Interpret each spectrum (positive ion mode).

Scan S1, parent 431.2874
strong (>30%): 173.129 [C8H17N2O2+] 201.124 [C9H17N2O3+] 231.171 [C11H23N2O3+]
medium (5-30%): 86.097 [C5H12N+] 87.056 [C3H7N2O+] 255.171 [C13H23N2O3+] 300.192 [C14H26N3O4+]
weak (<5%): 128.107 132.102 [C6H14NO2+] 185.165 213.160
Best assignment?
Ion C20H39N4O6+, likely [M+H]+ of C20H38N4O6; structure open. (p = 0.98). Retention 2.3 min.
Candidates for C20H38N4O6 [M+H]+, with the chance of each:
CC(C)CC(NC(=O)C(NC(=O)C(NC(=O)C(N)C(C)O)C(C)C)C(C)C)C(=O)O (in silico) 0.08
CCC(C)C(NC(=O)C(NC(=O)C(NC(=O)C(N)C(C)O)C(C)C)C(C)C)C(=O)O (in silico) 0.06
other 0.86

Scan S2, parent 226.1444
strong (>30%): 109.101 [C8H13+] 123.117 [C9H15+]
medium (5-30%): 76.040 [C2H6NO2+] 81.070 [C6H9+] 91.054 [C7H7+] 107.086 [C8H11+] 112.076 [C6H10NO+] 133.101 [C10H13+ loss of C2H7NO3] 134.073 151.112 [C10H15O+ loss of C2H5NO2] 158.082 [C7H12NO3+ loss of C5H8] 170.082 [C8H12NO3+ loss of C4H8] 180.139 [C11H18NO+ loss of CH2O2]
weak (<5%): 83.050 95.049 109.065 124.076 [C7H10NO+] 208.133
Identity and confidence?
Ion C12H20NO3+, likely [M+H]+ of C12H19NO3; structure open. (p = 0.75). Retention 2.3 min.

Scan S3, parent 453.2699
strong (>30%): 340.185 [C14H27N3NaO5+] 453.269 [precursor]
medium (5-30%): 241.116 [C9H18N2NaO4+] 294.179 [C13H25N3NaO3+]
weak (<5%): 82.027 86.097 87.044 120.081 128.032 140.068 195.111 [C8H16N2NaO2+] 211.105 [C8H16N2NaO3+] 223.107 [C9H16N2NaO3+] 310.175 [C13H25N3NaO4+] 310.989 322.175 [C14H25N3NaO4+] 423.260 435.334
What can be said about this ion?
Ion C20H38N4NaO6+, likely [M+Na]+ of C20H38N4O6; structure open. Another ion of the same compound would help confirm this. (p = 0.93). Retention 2.3 min.

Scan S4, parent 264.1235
strong (>30%): 107.049 [C7H7O+] 116.071 [C5H10NO2+]
medium (5-30%): 218.118 [C13H16NO2+ loss of CH2O2] 264.123 [precursor]
weak (<5%): 121.065 125.096 246.111
Best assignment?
Ion C14H18NO4+, likely [M+H]+ of C14H17NO4; structure open. Likely class: Carboxylic acids and derivatives. (p = 1.00). Retention 2.3 min.
Candidates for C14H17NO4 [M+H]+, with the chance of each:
O=C(O)C1CCCN1C(=O)CCc1ccc(O)cc1 (in silico) 0.21
other 0.79

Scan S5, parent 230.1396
strong (>30%): 99.081 [C6H11O+]
medium (5-30%): 81.070 [C6H9+] 109.101 [C8H13+] 156.066 [C7H10NO3+ loss of C4H10O] 166.123 [C10H16NO+ loss of CH2O2 + H2O] 173.118 [C9H17O3+ loss of C2H3NO] 212.128 [C11H18NO3+ loss of H2O] 230.139 [precursor]
weak (<5%): 76.040 [C2H6NO2+] 95.086 99.044 114.128 137.096 155.107 184.134
What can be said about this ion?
Composition C11H20NO4+; not identified further. (p = 1.00). Retention 2.3 min.

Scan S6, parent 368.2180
strong (>30%): 112.076 [C6H10NO+] 140.071 [C7H10NO2+]
medium (5-30%): 116.071 [C5H10NO2+] 225.160 [C12H21N2O2+] 253.155 [C13H21N2O3+]
weak (<5%): 86.097
Best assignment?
Ion C18H30N3O5+, likely [M+H]+ of C18H29N3O5; structure open. (p = 1.00). Retention 2.4 min.
Candidates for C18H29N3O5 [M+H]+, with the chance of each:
CCC(C)C(NC(=O)C1CCCN1C(C)=O)C(=O)N1CCCC1C(=O)O (in silico) 0.16
CC(=O)N1CCCC1C(=O)NC(CC(C)C)C(=O)N1CCCC1C(=O)O (in silico) 0.09
other 0.75

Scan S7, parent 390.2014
strong (>30%): 293.148 [C13H22N2NaO4+ loss of C5H7NO] 390.200 [precursor]
medium (5-30%): 180.063 [C7H11NNaO3+] 247.142 [C12H20N2NaO2+]
weak (<5%): 86.097 [C5H12N+] 120.081 126.022 133.033 134.134 188.070 209.132 249.126 266.126 275.136 362.205 [C17H29N3NaO4+ loss of CO]
Best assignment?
Ion C18H29N3NaO5+, likely [M+Na]+ of C18H29N3O5; structure open. (p = 0.96). Retention 2.4 min.
Candidates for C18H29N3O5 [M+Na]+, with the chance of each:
CCC(C)C(NC(=O)C1CCCN1C(C)=O)C(=O)N1CCCC1C(=O)O (in silico) 0.17
CC(=O)N1CCCC1C(=O)NC(CC(C)C)C(=O)N1CCCC1C(=O)O (in silico) 0.04
other 0.79

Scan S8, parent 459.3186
strong (>30%): 86.097 [C5H12N+] 187.144 [C9H19N2O2+] 215.140 [C10H19N2O3+] 245.187 [C12H25N2O3+]
medium (5-30%): 101.071 [C4H9N2O+] 328.223 [C16H30N3O4+]
weak (<5%): 116.071 120.081 132.102 142.123 [C8H16NO+] 143.118 169.134 197.129 199.180 [C11H23N2O+] 227.175 257.130 263.140 360.191
Which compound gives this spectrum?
Ion C22H43N4O6+, likely [M+H]+ of C22H42N4O6; structure open. (p = 1.00). Retention 2.4 min.

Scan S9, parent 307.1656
strong (>30%): 164.071 [C9H10NO2+]
medium (5-30%): 124.076 [C7H10NO+] 136.076 [C8H10NO+] 138.092 [C8H12NO+] 152.071 [C8H10NO2+] 182.081 [C9H12NO3+]
weak (<5%): 106.065 126.092 [C7H12NO+] 154.069 166.086 169.046 170.082 220.068 231.044 238.079 259.075 289.155 307.164 [precursor]
Best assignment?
Composition C16H23N2O4+; not identified further. (p = 0.99). Retention 2.4 min.

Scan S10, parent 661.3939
strong (>30%): 120.081 [C8H10N+] 215.140 [C10H19N2O3+] 233.165 [C14H21N2O+] 261.160 [C15H21N2O2+]
medium (5-30%): 86.097 [C5H12N+] 157.098 [C7H13N2O2+] 185.092 [C8H13N2O3+] 187.108 [C8H15N2O3+] 302.172 [C13H24N3O5+] 360.231 447.261 [C23H35N4O5+]
weak (<5%): 169.134 348.192 373.149 417.176 429.249 530.257 617.272
Identity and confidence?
Ion C33H53N6O8+, likely [M+H]+ of C33H52N6O8; structure open. Likely class: Polypeptides. (p = 0.96). Retention 2.4 min.
Candidates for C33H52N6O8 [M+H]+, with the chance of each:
CC(C)CC(NC(=O)C(N)Cc1ccccc1)C(=O)NC(C(=O)NC(CO)C(=O)N1CCCC1C(=O)NC(C(=O)O)C(C)C)C(C)C (in silico) 0.09
CCC(C)C(NC(=O)C(N)Cc1ccccc1)C(=O)NC(C(=O)NC(CO)C(=O)N1CCCC1C(=O)NC(C(=O)O)C(C)C)C(C)C (in silico) 0.05
other 0.86

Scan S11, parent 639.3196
strong (>30%): 84.045 [C4H6NO+] 101.071 [C4H9N2O+] 120.081 [C8H10N+] 150.059 [C5H12NO2S+] 221.129 [C12H17N2O2+] 377.182
medium (5-30%): 86.097 [C5H12N+] 104.053 [C4H10NS+] 129.066 [C5H9N2O2+] 196.144 [C10H18N3O+] 197.129 [C10H17N2O2+] 214.156 [C10H20N3O2+] 242.150 [C11H20N3O3+] 249.124 [C13H17N2O3+] 276.135 [C14H18N3O3+] 373.191 391.199 [C19H27N4O5+] 490.268 [C24H36N5O6+]
Identity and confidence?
Ion C29H47N6O8S+, likely [M+H]+ of C29H46N6O8S; structure open. Likely class: Polypeptides. (p = 0.99). Retention 2.4 min.

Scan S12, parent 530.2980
strong (>30%): 229.155 [C11H21N2O3+]
medium (5-30%): 120.081 [C8H10N+] 127.087 [C6H11N2O+] 155.082 [C7H11N2O2+] 302.150 [C16H20N3O3+]
weak (<5%): 86.097 183.150 217.134 245.129 274.156 284.140 371.208 376.224 [C20H30N3O4+] 399.203 530.298 [precursor]
Which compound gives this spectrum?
Ion C27H40N5O6+, likely [M+H]+ of C27H39N5O6; structure open. Likely class: Polypeptides. (p = 0.98). Retention 2.4 min.
Candidates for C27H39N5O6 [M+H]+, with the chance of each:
CCC(C)C(NC(=O)C1CCCN1C(=O)C(Cc1ccccc1)NC(=O)C1CCCN1C(=O)CN)C(=O)O 0.49
CC(C)CC(NC(=O)C1CCCN1C(=O)C(Cc1ccccc1)NC(=O)C1CCCN1C(=O)CN)C(=O)O 0.21
other 0.30

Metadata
Organism: Mus musculus
MS platform: Q Exactive
Material: feces
Study: IHCair BSH mouse fecal QE
Keywords: mouse, fecal, hypoxia, bile salt hydrolase, bile
Repository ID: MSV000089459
